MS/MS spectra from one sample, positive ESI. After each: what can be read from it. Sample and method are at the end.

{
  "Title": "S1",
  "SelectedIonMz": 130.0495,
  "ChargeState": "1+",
  "peakList": [[84.0444, 100, "C4H6NO+ loss of CH2O2"], [130.0498, 27, "C5H8NO3+ (precursor)"], [84.0807, 18], [97.0077, 11], [102.0218, 11], [107.0007, 10], [87.0076, 9, "C3H3O3+ loss of C2H5N"], [115.0024, 7], [70.9419, 5], [120.0324, 5], [125.0114, 5], [111.9684, 4]]
}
Composition C5H8NO3+; not identified further. May be an in-source fragment. Confidence 1.00. Observed at 281 s.

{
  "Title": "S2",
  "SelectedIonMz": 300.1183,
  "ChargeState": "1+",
  "peakList": [[300.1188, 100, "C12H18N3O6+ (precursor)"], [225.0866, 36, "C10H13N2O4+ loss of C2H5NO2"], [132.0655, 35, "C5H10NO3+ loss of C7H8N2O3"], [86.0599, 16, "C4H8NO+"], [282.1081, 16, "C12H16N3O5+ loss of H2O"], [197.0919, 12, "C9H13N2O3+ loss of C3H5NO3"], [210.0874, 12, "C9H12N3O3+ loss of C3H6O3"], [272.1237, 10, "C11H18N3O5+ loss of CO"], [189.0866, 9, "C7H13N2O4+ loss of C5H5NO2"], [76.0395, 5, "C2H6NO2+"], [282.1371, 4], [136.0616, 4], [107.9024, 4], [151.9277, 4]]
}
Composition C12H18N3O6+; not identified further. Confidence 0.97. Observed at 279 s.
Chance of each structure for C12H19N3O7 [M+H-H2O]+: NC(CCC(=O)O)C(=O)N1CC(O)CC1C(=O)NCC(=O)O (in silico) 0.12; NC(CCC(=O)O)C(=O)N1CCC(O)C1C(=O)NCC(=O)O (in silico) 0.04; other 0.84

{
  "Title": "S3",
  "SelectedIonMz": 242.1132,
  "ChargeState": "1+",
  "peakList": [[225.0869, 100, "C10H13N2O4+ loss of NH3"], [196.0606, 32, "C9H10NO4+ loss of CH6N2"], [152.0707, 16, "C8H10NO2+ loss of C2H6N2O2"], [150.0550, 15, "C8H8NO2+ loss of C2H8N2O2"], [86.0600, 13, "C4H8NO+ loss of C6H8N2O3"], [128.0341, 12, "C5H6NO3+ loss of C5H10N2O"], [197.0926, 9, "C9H13N2O3+ loss of CH3NO"], [178.0498, 9, "C9H8NO3+ loss of CH8N2O"], [224.0550, 8], [242.1165, 6], [124.0757, 5, "C7H10NO+ loss of C3H6N2O3"], [168.0654, 5, "C8H10NO3+ loss of C2H6N2O"]]
}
Composition C10H16N3O4+; not identified further. Confidence 0.96. Observed at 281 s.

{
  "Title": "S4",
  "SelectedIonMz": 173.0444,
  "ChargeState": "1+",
  "peakList": [[117.0182, 100, "C4H5O4+ loss of C3H4O"], [99.0077, 31, "C4H3O3+ loss of C3H6O2"], [57.0338, 29, "C3H5O+ loss of C4H4O4"], [143.0339, 14, "C6H7O4+ loss of CH2O"], [173.0444, 6, "C7H9O5+ (precursor)"]]
}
Composition C7H9O5+; not identified further. Confidence 1.00. Observed at 275 s.

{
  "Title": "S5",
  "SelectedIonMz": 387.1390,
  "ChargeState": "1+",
  "peakList": [[208.0603, 100, "C10H10NO4+ loss of C6H13NO5"], [110.0600, 33, "C6H8NO+"], [85.0284, 21, "C4H5O2+"], [225.0873, 15, "C10H13N2O4+ loss of C6H10O5"], [152.0708, 12, "C8H10NO2+"], [370.1125, 11, "C16H20NO9+ loss of NH3"], [162.0546, 10, "C9H8NO2+"], [145.0495, 8, "C6H9O4+"], [97.0287, 7, "C5H5O2+"], [166.0498, 7, "C8H8NO3+"], [190.0500, 5, "C10H8NO3+ loss of C6H15NO6"], [127.0391, 5, "C6H7O3+"], [124.1271, 4]]
}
Composition C16H23N2O9+; not identified further. Confidence 1.00. Observed at 282 s.

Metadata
Organism or sample type: Homo sapiens
This injection: method: LC-MS/MS positive, data-dependent MS2 setting IE1; material: meconium
Dataset: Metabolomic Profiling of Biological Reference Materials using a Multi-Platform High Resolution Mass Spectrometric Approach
